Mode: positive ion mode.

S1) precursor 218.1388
55.0547 9% "C4H7+" / 56.0499 2% "C3H6N+" / 70.0654 2% "C4H8N+" / 71.0494 2% "C4H7O+" / 72.0810 12% "C4H10N+" / 74.0603 20% "C3H8NO+" / 83.0493 4% "C5H7O+" / 84.0809 17% "C5H10N+" / 85.0842 2% / 86.0601 2% "C4H8NO+" / 86.0965 17% "C5H12N+" / 87.0441 2% "C4H7O2+" / 90.0550 2% "C3H8NO2+" / 100.0757 7% "C5H10NO+" / 101.0598 35% "C5H9O2+" / 102.0631 2% / 104.1070 2% "C5H14NO+" / 112.0758 3% "C6H10NO+" / 116.0707 3% "C5H10NO2+" / 118.0864 14% "C5H12NO2+" / 125.0235 3% / 129.1024 19% / 130.0865 9% "C6H12NO2+ (C4H8O2 lost)" / 130.1058 3% / 138.0917 7% "C8H12NO+ (C2H8O3 lost)" / 147.1130 6% / 148.0619 9% / 154.1227 8% "C9H16NO+ (CH2O2 + H2O lost)" / 173.1287 4% / 181.1337 2% / 182.1179 16% "C10H16NO2+ (2 H2O lost)" / 200.0921 3% / 200.1285 2% "C10H18NO3+ (H2O lost)" / 201.1238 2% / 202.1086 2% "C9H16NO4+ (CH4 lost)" / 218.1387 100% "C10H20NO4+ (precursor)"
-> Ion formula C10H20NO4+; adduct and structure open. Confidence 1.00. Eluted at 22 s.

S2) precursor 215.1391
55.0547 2% / 70.0654 100% "C4H8N+" / 71.0494 1% / 71.0687 5% / 72.0810 3% / 82.0653 8% "C5H8N+" / 83.0686 1% / 84.0809 11% "C5H10N+" / 98.0965 1% / 101.0598 2% / 114.0664 3% / 116.0708 6% "C5H10NO2+ (C5H9NO lost)" / 129.1025 14% "C6H13N2O+ (C4H6O2 lost)" / 130.0865 6% "C6H12NO2+ (C4H7NO lost)" / 144.1022 1% / 147.1130 4% / 150.1027 2% / 152.0708 1% / 154.1228 2% / 169.1337 3% / 170.1176 1% / 180.0657 1% / 181.1337 1% / 187.1444 1% / 196.1086 5% / 197.1121 2% / 198.0766 2% / 198.1493 1% / 199.1445 1% / 215.1391 25% "C10H19N2O3+ (precursor)"
-> Ion formula C10H19N2O3+; adduct and structure open. Class: Carboxylic acids and derivatives. Confidence 1.00. Eluted at 22 s.

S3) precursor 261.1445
69.0702 3% "C5H9+" / 70.0654 2% "C4H8N+" / 81.0336 1% / 84.0445 3% "C4H6NO+" / 84.0809 12% "C5H10N+" / 86.0602 1% / 86.0965 100% "C5H12N+" / 87.0441 1% / 87.0998 6% / 98.0602 2% / 99.0440 2% / 100.0216 2% / 100.0757 4% "C5H10NO+" / 101.0597 3% / 102.0550 2% "C4H8NO2+" / 111.0441 1% / 112.0758 1% / 116.0707 2% "C5H10NO2+" / 118.0864 4% "C5H12NO2+" / 129.1025 3% "C6H13N2O+" / 130.0502 8% "C5H8NO3+" / 130.0866 3% "C6H12NO2+" / 144.0658 2% / 144.1022 2% / 146.0272 2% / 146.0927 2% / 147.0766 4% "C5H11N2O3+" / 147.1131 2% "C6H15N2O2+" / 148.0607 22% "C5H10NO4+" / 199.1448 2% / 202.1078 2% / 215.1389 1% "C10H19N2O3+ (CH2O2 lost)" / 243.1331 2% / 243.1698 1% / 244.1180 5% / 261.1443 14% "C11H21N2O5+ (precursor)"
-> Level 3: C11H20N2O5 | [M+H]+ | Leu-Glu or isomer | CC(C)CC(N)C(=O)NC(CCC(=O)O)C(=O)O. Class: Organic acids and derivatives > Carboxylic acids and derivatives. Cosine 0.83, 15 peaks. Eluted at 23 s.

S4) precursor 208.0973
55.0547 6% "C4H7+" / 69.0338 1% "C4H5O+" / 70.0654 2% "C4H8N+" / 81.0337 2% "C5H5O+" / 83.0492 3% "C5H7O+" / 84.0808 1% "C5H10N+" / 85.0285 3% "C4H5O2+" / 86.0601 1% "C4H8NO+" / 86.0965 8% / 87.0441 5% "C4H7O2+" / 96.0444 3% "C5H6NO+" / 97.0284 1% "C5H5O2+" / 101.0598 13% "C5H9O2+" / 109.0762 11% / 110.0602 9% "C6H8NO+ (C5H6O2 lost)" / 111.0441 1% "C6H7O2+ (C5H7NO lost)" / 114.0916 5% / 119.0164 1% / 121.0888 1% / 122.0602 1% "C7H8NO+ (C4H6O2 lost)" / 123.0918 2% / 124.0396 10% "C6H6NO2+ (C5H8O lost)" / 132.1022 6% / 145.0649 2% "C10H9O+ (CH5NO2 lost)" / 148.0758 2% "C9H10NO+ (C2H4O2 lost)" / 150.0551 4% "C8H8NO2+ (C3H6O lost)" / 162.0913 21% "C10H12NO+ (CH2O2 lost)" / 163.0948 2% / 164.0706 3% "C9H10NO2+ (C2H4O lost)" / 164.1072 3% "C10H14NO+ (CO2 lost)" / 190.0866 5% "C11H12NO2+ (H2O lost)" / 191.0706 1% "C11H11O3+ (NH3 lost)" / 191.0818 3% / 192.0659 3% "C10H10NO3+ (CH4 lost)" / 192.1023 3% / 208.0971 100% "C11H14NO3+ (precursor)"
-> Ion formula C11H14NO3+; adduct and structure open. Confidence 0.98. Eluted at 23 s.

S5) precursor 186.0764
70.0654 9% "C4H8N+" / 84.0445 5% "C4H6NO+" / 84.0809 7% "C5H10N+" / 86.0965 17% "C5H12N+ (C3O4 lost)" / 95.0491 3% / 96.0444 3% / 98.0601 5% "C5H8NO+ (C3H4O3 lost)" / 100.0757 9% "C5H10NO+ (C3H2O3 lost)" / 112.0758 24% "C6H10NO+ (C2H2O3 lost)" / 114.0552 5% "C5H8NO2+ (C3H4O2 lost)" / 115.0504 3% / 116.0708 8% "C5H10NO2+ (C3H2O2 lost)" / 123.0442 3% / 124.0759 3% / 126.0553 6% "C6H8NO2+ (C2H4O2 lost)" / 127.0392 3% / 128.0708 12% "C6H10NO2+ (C2H2O2 lost)" / 129.1024 4% / 130.0866 5% "C6H12NO2+ (C2O2 lost)" / 138.0553 12% "C7H8NO2+ (CH4O2 lost)" / 140.0709 100% "C7H10NO2+ (CH2O2 lost)" / 140.1073 4% / 141.0549 6% "C7H9O3+ (CH3NO lost)" / 141.0742 9% / 142.0865 12% "C7H12NO2+ (CO2 lost)" / 142.1229 10% / 144.0658 5% "C6H10NO3+ (C2H2O lost)" / 147.1130 5% / 149.0428 3% / 167.0533 12% / 168.0549 3% / 168.0655 7% "C8H10NO3+ (H2O lost)" / 169.0496 9% "C8H9O4+ (NH3 lost)" / 169.0609 3% / 170.0813 13% / 186.0764 16% "C8H12NO4+ (precursor)"
-> Ion formula C8H12NO4+; adduct and structure open. Confidence 1.00. Eluted at 24 s.

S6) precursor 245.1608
60.0561 5% / 70.0654 36% "C4H8N+" / 71.0495 6% "C4H7O+" / 72.0811 16% "C4H10N+" / 84.0445 6% / 84.0809 6% / 86.0965 22% / 88.0757 4% "C4H10NO+" / 98.0965 5% / 100.0758 8% / 101.0598 5% / 112.0871 7% "C5H10N3+" / 113.0711 7% "C5H9N2O+" / 115.0868 12% "C5H11N2O+" / 116.0708 17% "C5H10NO2+" / 118.0864 9% / 128.0707 4% / 130.0503 6% / 130.0866 5% / 132.0659 6% / 154.0864 5% / 158.0925 29% "C6H12N3O2+ (C4H9NO lost)" / 175.1192 21% "C6H15N4O2+ (C4H6O lost)" / 182.0815 4% / 182.1180 7% / 183.1134 7% / 184.0974 5% / 185.0920 4% / 185.1288 12% "C9H17N2O2+ (CH4N2O lost)" / 186.1129 30% "C9H16NO3+ (CH5N3 lost)" / 200.0923 7% / 200.1287 7% / 228.0869 5% / 228.1231 8% / 228.1343 20% "C10H18N3O3+ (NH3 lost)" / 245.1608 100% "C10H21N4O3+ (precursor)"
-> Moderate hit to C4:0 N-Acyl Arginine, CCCC(=O)NC(CCCN=C(N)N)C(=O)O; C10H20N4O3 as [M+H]+. The formula is firmer than the structure. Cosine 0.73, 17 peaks. Eluted at 27 s.

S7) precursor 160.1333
55.0548 7% "C4H7+" / 58.0656 2% "C3H8N+" / 59.0496 1% / 60.0812 22% "C3H10N+" / 69.0702 1% / 70.0655 2% "C4H8N+ (C4H10O2 lost)" / 72.0811 2% "C4H10N+ (C4H8O2 lost)" / 72.9374 3% / 81.0337 3% "C5H5O+ (C3H13NO lost)" / 83.0492 3% "C5H7O+ (C3H11NO lost)" / 86.0601 1% / 87.0442 1% / 90.9477 2% / 97.0649 2% "C6H9O+ (C2H9NO lost)" / 98.0601 6% "C5H8NO+ (C3H10O lost)" / 98.0966 2% "C6H12N+ (C2H6O2 lost)" / 100.0758 15% "C5H10NO+ (C3H8O lost)" / 101.0598 35% "C5H9O2+ (C3H9N lost)" / 102.0631 2% / 113.9639 22% / 114.0551 1% / 114.0916 1% / 114.1280 33% "C7H16N+ (CH2O2 lost)" / 115.1313 3% / 116.0709 1% / 124.0761 1% / 125.0601 1% / 131.9745 6% / 132.0812 1% / 141.9590 2% / 142.0865 8% / 142.1230 1% / 143.0706 1% / 143.0899 1% / 144.0658 1% / 160.1333 100% "C8H18NO2+ (precursor)"
-> Ion formula C8H18NO2+; adduct and structure open. Confidence 0.99. Eluted at 27 s.

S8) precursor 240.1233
55.0547 15% "C4H7+" / 58.0656 5% "C3H8N+" / 70.0654 16% "C4H8N+" / 81.0337 5% "C5H5O+" / 83.0493 7% "C5H7O+" / 84.0445 4% "C4H6NO+" / 101.0598 36% "C5H9O2+" / 108.0445 5% "C6H6NO+" / 110.0602 6% "C6H8NO+" / 110.0714 10% / 111.0442 8% "C6H7O2+" / 112.0871 5% / 118.0864 6% "C5H12NO2+" / 122.0603 29% "C7H8NO+" / 123.0443 8% "C7H7O2+" / 124.0759 7% "C7H10NO+" / 136.0761 8% "C8H10NO+" / 138.0917 12% "C8H12NO+" / 140.0710 26% "C7H10NO2+" / 141.0662 4% / 152.0704 4% "C8H10NO2+ (C4H8O2 lost)" / 156.0769 8% / 177.1024 4% / 178.0867 4% "C10H12NO2+ (C2H6O2 lost)" / 182.0815 4% "C9H12NO3+ (C3H6O lost)" / 194.0816 5% "C10H12NO3+ (C2H6O lost)" / 205.0974 4% / 213.1602 5% / 222.0762 7% / 222.1126 39% "C12H16NO3+ (H2O lost)" / 223.1078 8% / 223.1167 4% / 223.1442 8% / 224.0919 11% "C11H14NO4+ (CH4 lost)" / 224.1032 6% / 240.1233 100% "C12H18NO4+ (precursor)"
-> Ion formula C12H18NO4+; adduct and structure open. Confidence 0.99. Eluted at 28 s.

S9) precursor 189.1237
55.0548 3% / 69.0338 8% "C4H5O+" / 72.0811 93% "C4H10N+" / 73.0844 4% / 83.0493 8% "C5H7O+" / 84.0444 5% "C4H6NO+" / 86.0602 18% "C4H8NO+" / 86.0966 10% "C5H12N+" / 87.0442 4% / 97.0649 6% "C6H9O+ (C2H8N2O2 lost)" / 98.0601 6% "C5H8NO+ (C3H9NO2 lost)" / 100.0758 10% "C5H10NO+ (C3H7NO2 lost)" / 104.0707 4% "C4H10NO2+ (C4H7NO lost)" / 107.0493 4% "C7H7O+ (CH10N2O2 lost)" / 111.0443 3% / 112.0759 4% "C6H10NO+ (C2H7NO2 lost)" / 116.0708 4% / 118.0864 100% "C5H12NO2+ (C3H5NO lost)" / 119.0898 6% / 125.0600 6% "C7H9O2+ (CH8N2O lost)" / 128.0708 3% / 130.0502 12% "C5H8NO3+ (C3H9N lost)" / 130.0865 4% / 142.0865 13% "C7H12NO2+ (CH5NO lost)" / 142.1231 3% / 143.1182 29% "C7H15N2O+ (CH2O2 lost)" / 144.1022 5% "C7H14NO2+ (CH3NO lost)" / 144.1385 3% / 148.0758 4% / 153.0547 12% / 154.0864 13% "C8H12NO2+ (H2O + NH3 lost)" / 160.0758 19% / 170.0814 4% / 171.0652 3% / 172.0969 26% "C8H14NO3+ (NH3 lost)" / 189.1237 13% "C8H17N2O3+ (precursor)"
-> Likely formula C8H16N2O3 ([M+H]+, ion C8H17N2O3+). Confidence 0.91. Eluted at 31 s.

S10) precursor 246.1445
55.0547 2% "C4H7+" / 56.0500 1% "C3H6N+" / 70.0654 2% "C4H8N+" / 72.0811 2% "C4H10N+" / 82.0653 1% "C5H8N+" / 83.0493 1% "C5H7O+" / 86.0601 6% "C4H8NO+" / 86.0965 2% "C5H12N+" / 87.0441 9% "C4H7O2+" / 87.0554 2% "C3H7N2O+" / 98.0601 1% "C5H8NO+" / 100.0757 12% "C5H10NO+" / 101.0598 19% "C5H9O2+" / 102.0631 1% / 104.0707 11% "C4H10NO2+" / 116.0708 2% "C5H10NO2+" / 118.0864 13% "C5H12NO2+" / 132.1022 1% "C6H14NO2+" / 141.1026 2% "C7H13N2O+" / 145.0974 1% "C6H13N2O2+" / 146.0928 1% "C5H12N3O2+" / 152.0708 1% "C8H10NO2+ (C2H10N2O2 lost)" / 164.1071 1% / 166.0864 5% "C9H12NO2+ (CH8N2O2 lost)" / 181.0974 1% "C9H13N2O2+ (CH7NO2 lost)" / 182.1181 1% / 184.0972 1% "C9H14NO3+ (CH6N2O lost)" / 187.1081 2% "C8H15N2O3+ (C2H5NO lost)" / 194.0819 1% / 212.0920 6% / 218.0814 1% / 228.1232 2% / 228.1344 1% "C10H18N3O3+ (H2O lost)" / 229.1180 2% "C10H17N2O4+ (NH3 lost)" / 230.1024 2% / 246.1447 100% "C10H20N3O4+ (precursor)"
-> Likely formula C10H19N3O4 ([M+H]+, ion C10H20N3O4+). Class: Carboxylic acids and derivatives. Confidence 0.96. Eluted at 31 s.
Candidates for C10H19N3O4 [M+H]+, with the chance of each: Asparaginyl-Isoleucine, CCC(C)C(NC(=O)C(N)CC(N)=O)C(=O)O (0.06); Asn-Leu, CC(C)CC(NC(=O)C(N)CC(N)=O)C(=O)O (0.05); not listed (0.89)

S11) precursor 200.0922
70.0654 24% "C4H8N+" / 80.0497 26% "C5H6N+" / 84.0445 17% "C4H6NO+" / 86.0601 9% "C4H8NO+" / 86.0966 18% "C5H12N+" / 100.0757 18% "C5H10NO+" / 109.0649 9% "C7H9O+ (C2H5NO3 lost)" / 112.0758 13% "C6H10NO+ (C3H4O3 lost)" / 113.0598 11% "C6H9O2+ (C3H5NO2 lost)" / 114.0552 9% "C5H8NO2+ (C4H6O2 lost)" / 121.0650 97% "C8H9O+ (CH5NO3 lost)" / 122.0603 31% "C7H8NO+ (C2H6O3 lost)" / 122.0682 11% / 128.0707 12% "C6H10NO2+ (C3H4O2 lost)" / 128.9510 18% / 130.0502 39% "C5H8NO3+ (C4H6O lost)" / 131.9744 11% / 136.0761 35% "C8H10NO+ (CH2O2 + H2O lost)" / 137.0600 15% "C8H9O2+ (CH5NO2 lost)" / 138.0917 39% "C8H12NO+ (CH2O3 lost)" / 140.0710 64% "C7H10NO2+ (C2H4O2 lost)" / 154.0500 13% "C7H8NO3+ (C2H6O lost)" / 154.0864 60% "C8H12NO2+ (CH2O2 lost)" / 155.0705 26% "C8H11O3+ (CH3NO lost)" / 156.0656 15% "C7H10NO3+ (C2H4O lost)" / 156.1021 13% "C8H14NO2+ (CO2 lost)" / 159.0222 9% / 164.0707 26% "C9H10NO2+ (2 H2O lost)" / 165.0548 19% "C9H9O3+ (H2O + NH3 lost)" / 166.0865 19% / 182.0816 91% "C9H12NO3+ (H2O lost)" / 183.0656 28% "C9H11O4+ (NH3 lost)" / 183.0845 10% / 184.0612 12% "C8H10NO4+ (CH4 lost)" / 184.0972 38% / 200.0923 100% "C9H14NO4+ (precursor)"
-> Ion formula C9H14NO4+; adduct and structure open. Confidence 0.92. Eluted at 33 s.

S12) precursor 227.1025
70.0654 100% "C4H8N+" / 71.0688 4% / 81.0336 2% / 82.0652 2% / 83.0493 1% / 84.0445 54% "C4H6NO+" / 85.0478 2% / 86.0965 2% / 87.0441 1% / 98.0601 2% / 101.0599 2% / 108.0444 1% / 109.0761 2% / 116.0708 74% "C5H10NO2+" / 117.0740 4% / 126.0552 4% / 128.0708 3% / 133.0321 2% / 136.0763 1% / 164.0707 2% / 165.0547 2% / 181.0974 50% "C9H13N2O2+ (CH2O2 lost)" / 182.0817 2% / 182.1009 5% / 192.0659 1% / 199.1080 1% / 208.0972 2% / 208.1083 2% / 209.0923 64% "C10H13N2O3+ (H2O lost)" / 209.1284 3% / 210.0761 2% / 210.0960 7% / 210.1126 3% / 210.1239 3% / 211.0607 1% / 227.1024 25% "C10H15N2O4+ (precursor)"
-> Ion formula C10H15N2O4+; adduct and structure open. Class: Carboxylic acids and derivatives. Confidence 1.00. Eluted at 33 s.

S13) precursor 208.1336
55.0547 20% "C4H7+" / 59.0496 7% "C3H7O+" / 70.0654 14% "C4H8N+" / 75.0443 2% / 77.0599 3% "C3H9O2+" / 81.0336 1% / 83.0492 8% "C5H7O+" / 84.0445 4% "C4H6NO+" / 84.0809 2% / 87.0441 17% "C4H7O2+" / 89.0597 5% / 91.0542 1% / 96.0444 2% / 101.0598 36% "C5H9O2+" / 102.0631 1% / 103.0390 14% / 103.0754 2% "C5H11O2+" / 108.0808 56% "C7H10N+" / 109.0761 2% / 109.0842 5% / 110.0602 35% "C6H8NO+ (C6H10O lost)" / 120.0809 3% "C8H10N+ (C4H8O2 lost)" / 122.0603 2% / 124.0759 6% "C7H10NO+ (C5H8O lost)" / 146.0602 2% / 148.1123 4% "C10H14N+ (C2H4O2 lost)" / 162.0913 3% "C10H12NO+ (C2H6O lost)" / 163.0965 5% / 164.0706 2% "C9H10NO2+ (C3H8 lost)" / 164.1072 1% / 181.0974 8% / 190.0865 3% / 192.0660 2% / 192.1022 2% / 193.1338 2% / 208.1334 100% "C12H18NO2+ (precursor)"
-> Ion formula C12H18NO2+; adduct and structure open. Confidence 1.00. Eluted at 34 s.

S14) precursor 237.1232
55.0548 5% "C4H7+" / 70.0654 1% / 81.0337 6% "C5H5O+" / 83.0493 2% / 86.0965 1% / 96.0808 6% "C6H10N+" / 101.0599 10% "C5H9O2+" / 109.0762 2% / 110.0602 1% / 120.0810 100% "C8H10N+" / 121.0650 1% / 121.0762 3% / 121.0844 8% / 137.1078 9% "C8H13N2+" / 138.0917 2% / 139.0870 5% "C7H11N2O+ (C5H6O2 lost)" / 139.1233 1% / 149.1076 1% / 160.0759 2% / 164.0708 1% / 167.1180 2% / 172.0970 2% / 179.0817 1% / 179.1181 1% / 191.0820 3% / 191.1184 1% / 192.0660 5% "C10H10NO3+ (C2H7N lost)" / 192.1024 4% / 193.0976 1% / 213.9231 1% / 219.1130 5% "C12H15N2O2+ (H2O lost)" / 220.0970 4% / 220.1082 2% / 220.1334 1% / 220.1444 9% / 237.1228 14% "C12H17N2O3+ (precursor)"
-> Ion formula C12H17N2O3+; adduct and structure open. Confidence 1.00. Eluted at 35 s.

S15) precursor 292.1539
58.0656 41% "C3H8N+" / 69.0338 3% "C4H5O+" / 70.0655 12% "C4H8N+" / 72.0810 5% "C4H10N+" / 81.0336 21% "C5H5O+" / 83.0492 7% "C5H7O+" / 84.0444 3% "C4H6NO+" / 84.0809 6% "C5H10N+" / 85.0283 3% "C4H5O2+" / 86.0965 4% "C5H12N+" / 87.0441 2% "C4H7O2+" / 96.0443 3% "C5H6NO+" / 99.0440 3% "C5H7O2+" / 100.0756 5% "C5H10NO+" / 101.0598 5% "C5H9O2+" / 111.0443 10% "C6H7O2+" / 115.0390 3% "C5H7O3+" / 117.0546 3% "C5H9O3+" / 120.0810 3% "C8H10N+" / 123.0443 14% "C7H7O2+" / 130.0500 3% "C5H8NO3+" / 145.0497 3% "C6H9O4+" / 150.0915 12% "C9H12NO+" / 152.1070 3% "C9H14NO+" / 182.1178 3% "C10H16NO2+" / 191.1181 8% / 193.0973 4% / 228.1230 4% "C11H18NO4+ (C5H4 lost)" / 246.1488 4% "C15H20NO2+ (CH2O2 lost)" / 247.1077 3% / 274.1073 5% / 274.1436 15% "C16H20NO3+ (H2O lost)" / 275.1482 3% / 276.0865 7% / 276.1228 3% "C15H18NO4+ (CH4 lost)" / 292.1541 100% "C16H22NO4+ (precursor)"
-> Best ion formula, uncertain: C16H22NO4+. Confidence 0.86. Eluted at 35 s.

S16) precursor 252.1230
55.0547 15% "C4H7+" / 70.0655 7% "C4H8N+" / 81.0337 4% "C5H5O+" / 83.0492 7% "C5H7O+" / 87.0441 8% "C4H7O2+" / 96.0444 20% "C5H6NO+" / 100.0758 6% "C5H10NO+" / 101.0598 32% "C5H9O2+" / 118.0864 11% "C5H12NO2+" / 120.0810 9% "C8H10N+" / 124.0760 6% "C7H10NO+" / 136.0761 14% "C8H10NO+" / 137.0601 11% "C8H9O2+" / 151.0869 5% / 152.0708 32% "C8H10NO2+" / 153.1023 7% / 154.0867 6% "C8H12NO2+ (C5H6O2 lost)" / 162.0916 7% "C10H12NO+ (C3H6O3 lost)" / 165.0551 6% "C9H9O3+ (C4H9NO lost)" / 166.0864 9% "C9H12NO2+ (C4H6O2 lost)" / 182.0816 10% "C9H12NO3+ (C4H6O lost)" / 190.0867 5% "C11H12NO2+ (C2H6O2 lost)" / 192.1021 5% "C11H14NO2+ (C2H4O2 lost)" / 195.1131 7% / 206.0814 9% "C11H12NO3+ (C2H6O lost)" / 207.1131 17% / 208.0978 5% "C11H14NO3+ (C2H4O lost)" / 224.0912 8% "C11H14NO4+ (C2H4 lost)" / 234.0759 4% / 234.1125 9% "C13H16NO3+ (H2O lost)" / 235.1068 6% / 235.1443 6% / 236.0915 14% "C12H14NO4+ (CH4 lost)" / 236.1284 5% / 237.1599 8% / 252.1231 100% "C13H18NO4+ (precursor)"
-> Ion formula C13H18NO4+; adduct and structure open. Confidence 0.99. Eluted at 35 s.

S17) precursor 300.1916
55.0547 4% / 70.0655 60% "C4H8N+" / 81.0337 4% / 84.0445 5% "C4H6NO+" / 84.0809 4% "C5H10N+" / 86.0966 23% "C5H12N+" / 89.0598 4% / 98.0602 9% "C5H8NO+" / 100.0758 5% "C5H10NO+" / 101.0598 7% "C5H9O2+" / 111.0443 5% "C6H7O2+" / 112.0758 4% / 116.0708 18% "C5H10NO2+" / 126.0553 7% "C6H8NO2+" / 127.0394 6% "C6H7O3+" / 128.0708 24% "C6H10NO2+" / 136.0761 3% / 138.0918 8% "C8H12NO+" / 140.0709 12% "C7H10NO2+" / 144.1022 3% / 154.0866 3% / 156.1018 3% / 158.0811 5% "C7H12NO3+" / 183.1497 8% "C10H19N2O+" / 187.1081 100% "C8H15N2O3+" / 188.1116 9% / 211.1444 9% "C11H19N2O2+ (C3H7NO2 lost)" / 226.1078 6% "C11H16NO4+ (C3H10N2 lost)" / 227.1024 9% "C10H15N2O4+ (C4H11N lost)" / 239.1027 6% / 281.1495 4% / 282.1334 3% / 282.1461 3% / 283.1289 37% / 284.1321 4% / 300.1918 13% "C14H26N3O4+ (precursor)"
-> Likely formula C14H25N3O4 ([M+H]+, ion C14H26N3O4+). Confidence 0.98. Eluted at 35 s.
Candidates for C14H25N3O4 [M+H]+, with the chance of each: Ile-Pro-Ala, CCC(C)C(N)C(=O)N1CCCC1C(=O)NC(C)C(=O)O (0.08); Leu-Pro-Ala, CC(C)CC(N)C(=O)N1CCCC1C(=O)NC(C)C(=O)O (0.03); not listed (0.89)

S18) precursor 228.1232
70.0654 100% "C4H8N+" / 71.0688 2% / 74.0239 5% "C2H4NO2+" / 80.0496 1% / 84.0445 8% "C4H6NO+" / 86.0965 10% "C5H12N+" / 87.0264 2% / 101.0597 2% / 105.0700 3% / 116.0708 26% "C5H10NO2+" / 119.0857 5% "C9H11+" / 126.0553 4% / 133.0321 9% / 136.1124 2% / 137.0965 2% / 140.0708 2% / 147.0807 4% "C10H11O+ (CH7NO3 lost)" / 164.1071 26% "C10H14NO+ (CH2O2 + H2O lost)" / 165.0548 2% / 165.0911 2% / 165.1105 2% / 175.0756 2% / 181.0974 3% / 182.0816 2% / 182.1179 39% "C10H16NO2+ (CH2O2 lost)" / 183.0658 2% / 183.1212 5% / 183.1496 3% / 184.0430 9% / 192.1022 2% / 200.1075 2% / 209.0922 4% / 210.1127 9% "C11H16NO3+ (H2O lost)" / 210.1239 3% / 215.0941 8% / 228.1232 52% "C11H18NO4+ (precursor)"
-> Likely formula C11H17NO4 ([M+H]+, ion C11H18NO4+). Class: Carboxylic acids and derivatives. Confidence 0.96. Eluted at 39 s.
